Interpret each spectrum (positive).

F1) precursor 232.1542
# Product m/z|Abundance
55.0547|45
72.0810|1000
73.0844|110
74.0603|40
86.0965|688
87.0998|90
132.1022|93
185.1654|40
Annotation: The ion is C11H22NO4+. Estimated probability 1.00. Elutes at 0.9 min.
Annotated peaks: 132.1022 C6H14NO2+; 86.0965 C5H12N+; 72.0810 C4H10N+; 55.0547 C4H7+

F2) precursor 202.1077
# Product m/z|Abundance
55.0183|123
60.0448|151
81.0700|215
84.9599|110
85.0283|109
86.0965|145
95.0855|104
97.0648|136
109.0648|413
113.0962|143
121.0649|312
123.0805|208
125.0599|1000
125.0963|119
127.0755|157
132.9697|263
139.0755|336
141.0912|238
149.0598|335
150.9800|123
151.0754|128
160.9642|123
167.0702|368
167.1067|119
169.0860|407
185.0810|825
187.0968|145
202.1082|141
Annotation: The ion is C9H16NO4+. Estimated probability 0.98. Elutes at 1.0 min.
Annotated peaks: 202.1082 precursor; 185.0810 C9H13O4+; 167.0702 C9H11O3+; 149.0598 C9H9O2+; 141.0912 C8H13O2+; 139.0755 C8H11O2+; 127.0755 C7H11O2+; 125.0963 C8H13O+; 125.0599 C7H9O2+; 123.0805 C8H11O+; 121.0649 C8H9O+; 113.0962 C7H13O+; 109.0648 C7H9O+; 97.0648 C6H9O+; 95.0855 C7H11+; 85.0283 C4H5O2+; 81.0700 C6H9+; 55.0183 C3H3O+

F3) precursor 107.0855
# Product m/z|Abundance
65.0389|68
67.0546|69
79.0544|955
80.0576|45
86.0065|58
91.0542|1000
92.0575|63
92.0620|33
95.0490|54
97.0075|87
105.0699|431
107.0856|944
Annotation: The ion is C8H11+. Estimated probability 1.00. Elutes at 0.9 min.
Annotated peaks: 107.0856 precursor; 91.0542 C7H7+; 79.0544 C6H7+; 67.0546 C5H7+; 65.0389 C5H5+

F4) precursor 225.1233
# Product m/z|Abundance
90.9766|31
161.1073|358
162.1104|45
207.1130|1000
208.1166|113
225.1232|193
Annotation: Ion C11H17N2O3+, likely [M+H]+ of C11H16N2O3; structure open. Estimated probability 0.95. Elutes at 1.0 min.
Annotated peaks: 225.1232 precursor; 207.1130 C11H15N2O2+; 161.1073 C10H13N2+

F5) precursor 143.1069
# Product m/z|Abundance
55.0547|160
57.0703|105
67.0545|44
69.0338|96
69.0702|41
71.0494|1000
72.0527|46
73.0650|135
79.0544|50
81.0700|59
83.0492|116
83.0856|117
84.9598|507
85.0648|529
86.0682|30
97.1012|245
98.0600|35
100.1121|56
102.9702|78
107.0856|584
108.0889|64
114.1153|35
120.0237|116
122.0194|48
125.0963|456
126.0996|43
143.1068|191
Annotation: The ion is C8H15O2+. Estimated probability 1.00. Elutes at 0.9 min.
Annotated peaks: 143.1068 precursor; 125.0963 C8H13O+; 107.0856 C8H11+; 97.1012 C7H13+; 85.0648 C5H9O+; 83.0856 C6H11+; 83.0492 C5H7O+; 81.0700 C6H9+; 79.0544 C6H7+; 73.0650 C4H9O+; 71.0494 C4H7O+; 69.0702 C5H9+; 69.0338 C4H5O+; 67.0545 C5H7+; 57.0703 C4H9+; 55.0547 C4H7+

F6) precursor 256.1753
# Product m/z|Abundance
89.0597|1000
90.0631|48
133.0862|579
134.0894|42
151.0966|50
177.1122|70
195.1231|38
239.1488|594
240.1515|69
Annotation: [M+NH4]+ of C10H22O6: pentaethylene glycol, OCCOCCOCCOCCOCCO. Estimated probability 0.91. Elutes at 0.9 min.
Ranked candidates for C10H22O6 [M+NH4]+: pentaethylene glycol, OCCOCCOCCOCCOCCO, p=0.91; other, p=0.09
Annotated peaks: 239.1488 C10H23O6+; 177.1122 C8H17O4+; 151.0966 C6H15O4+; 133.0862 C6H13O3+; 89.0597 C4H9O2+

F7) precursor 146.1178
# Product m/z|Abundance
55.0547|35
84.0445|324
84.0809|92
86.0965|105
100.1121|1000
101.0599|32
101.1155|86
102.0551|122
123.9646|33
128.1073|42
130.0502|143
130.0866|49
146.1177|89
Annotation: The ion is C7H16NO2+. Estimated probability 1.00. Elutes at 0.7 min.
Annotated peaks: 146.1177 precursor; 130.0866 C6H12NO2+; 128.1073 C7H14NO+; 102.0551 C4H8NO2+; 100.1121 C6H14N+; 86.0965 C5H12N+; 84.0809 C5H10N+; 84.0445 C4H6NO+

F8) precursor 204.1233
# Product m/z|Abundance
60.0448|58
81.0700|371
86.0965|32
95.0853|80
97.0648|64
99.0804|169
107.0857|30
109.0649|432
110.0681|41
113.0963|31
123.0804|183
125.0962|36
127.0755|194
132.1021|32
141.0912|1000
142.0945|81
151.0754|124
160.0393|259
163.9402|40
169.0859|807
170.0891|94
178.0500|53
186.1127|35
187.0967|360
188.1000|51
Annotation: The ion is C9H18NO4+. Estimated probability 1.00. Elutes at 0.8 min.
Annotated peaks: 187.0967 C9H15O4+; 169.0859 C9H13O3+; 151.0754 C9H11O2+; 141.0912 C8H13O2+; 127.0755 C7H11O2+; 123.0804 C8H11O+; 109.0649 C7H9O+; 99.0804 C6H11O+; 97.0648 C6H9O+; 95.0853 C7H11+; 81.0700 C6H9+

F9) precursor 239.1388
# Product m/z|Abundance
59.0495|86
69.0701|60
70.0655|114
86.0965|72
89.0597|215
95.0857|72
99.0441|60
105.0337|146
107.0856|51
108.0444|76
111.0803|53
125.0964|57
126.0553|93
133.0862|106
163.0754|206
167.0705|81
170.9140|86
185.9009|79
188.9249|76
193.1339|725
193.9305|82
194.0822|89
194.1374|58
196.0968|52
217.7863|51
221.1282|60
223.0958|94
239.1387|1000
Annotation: Ion C12H19N2O3+, likely [M+H]+ of C12H18N2O3; structure open. Estimated probability 0.84. Elutes at 0.9 min.
Ranked candidates for C12H18N2O3 [M+H]+: CCC(C)C(NC(=O)C1C=CCN=C1)C(=O)O (in silico), p=0.09; Secobarbital, C=CCC1(C(C)CCC)C(O)=NC(=O)N=C1O, p=0.05; other, p=0.86
Annotated peaks: 239.1387 precursor; 221.1282 C12H17N2O2+; 196.0968 C10H14NO3+; 194.0822 C10H12NO3+; 193.1339 C11H17N2O+; 167.0705 C9H11O3+; 163.0754 C10H11O2+; 126.0553 C6H8NO2+; 125.0964 C8H13O+; 111.0803 C7H11O+; 108.0444 C6H6NO+; 107.0856 C8H11+; 105.0337 C7H5O+; 99.0441 C5H7O2+; 95.0857 C7H11+; 86.0965 C5H12N+; 70.0655 C4H8N+; 69.0701 C5H9+; 59.0495 C3H7O+

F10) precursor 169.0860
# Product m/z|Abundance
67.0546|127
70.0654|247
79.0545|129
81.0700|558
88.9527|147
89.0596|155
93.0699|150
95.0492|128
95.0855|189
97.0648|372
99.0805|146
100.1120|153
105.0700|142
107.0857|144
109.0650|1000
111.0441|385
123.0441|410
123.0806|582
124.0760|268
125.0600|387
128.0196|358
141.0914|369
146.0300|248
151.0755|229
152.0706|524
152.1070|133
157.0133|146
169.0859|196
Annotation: Formula only (level 4): ion C9H13O3+; adduct uncertain. Elutes at 0.9 min.
Annotated peaks: 169.0859 precursor; 151.0755 C9H11O2+; 141.0914 C8H13O2+; 125.0600 C7H9O2+; 123.0806 C8H11O+; 123.0441 C7H7O2+; 111.0441 C6H7O2+; 109.0650 C7H9O+; 107.0857 C8H11+; 105.0700 C8H9+; 99.0805 C6H11O+; 97.0648 C6H9O+; 95.0855 C7H11+; 95.0492 C6H7O+; 93.0699 C7H9+; 89.0596 C4H9O2+; 81.0700 C6H9+; 79.0545 C6H7+; 67.0546 C5H7+

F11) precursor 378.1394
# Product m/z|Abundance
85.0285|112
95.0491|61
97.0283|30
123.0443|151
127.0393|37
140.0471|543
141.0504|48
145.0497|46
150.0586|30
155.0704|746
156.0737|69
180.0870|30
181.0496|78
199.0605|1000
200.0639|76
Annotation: [M+NH4]+ of C15H20O10: Glucosyringic acid, COc1cc(C(=O)O)cc(OC)c1OC1OC(CO)C(O)C(O)C1O, or an isomer much like it. Estimated probability 0.94. Elutes at 0.9 min.
Ranked candidates for C15H20O10 [M+NH4]+: Glucosyringic acid, COc1cc(C(=O)O)cc(OC)c1OC1OC(CO)C(O)C(O)C1O, p=0.40; Benzoic acid + 1O, 2MeO, O-Hex, COc1cc(C(=O)OC2OC(CO)C(O)C(O)C2O)cc(OC)c1O, p=0.12; other, p=0.48
Annotated peaks: 199.0605 C9H11O5+; 181.0496 C9H9O4+; 155.0704 C8H11O3+; 145.0497 C6H9O4+; 140.0471 C7H8O3+•; 123.0443 C7H7O2+; 95.0491 C6H7O+; 85.0285 C4H5O2+

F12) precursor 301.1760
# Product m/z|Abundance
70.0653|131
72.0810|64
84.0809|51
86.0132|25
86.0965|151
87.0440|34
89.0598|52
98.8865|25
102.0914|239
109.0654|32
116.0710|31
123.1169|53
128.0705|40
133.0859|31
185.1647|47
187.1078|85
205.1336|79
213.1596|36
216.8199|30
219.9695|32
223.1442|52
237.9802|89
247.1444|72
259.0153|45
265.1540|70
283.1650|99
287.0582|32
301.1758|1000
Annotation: Ion C14H25N2O5+, likely [M+H]+ of C14H24N2O5; structure open. Estimated probability 0.74. Elutes at 0.7 min.
Annotated peaks: 301.1758 precursor; 283.1650 C14H23N2O4+; 265.1540 C14H21N2O3+; 247.1444 C14H19N2O2+; 223.1442 C12H19N2O2+; 213.1596 C11H21N2O2+; 205.1336 C12H17N2O+; 187.1078 C8H15N2O3+; 185.1647 C10H21N2O+; 133.0859 C6H13O3+; 128.0705 C6H10NO2+; 123.1169 C9H15+; 116.0710 C5H10NO2+; 109.0654 C7H9O+; 102.0914 C5H12NO+; 89.0598 C4H9O2+; 87.0440 C4H7O2+; 86.0965 C5H12N+; 84.0809 C5H10N+; 72.0810 C4H10N+; 70.0653 C4H8N+
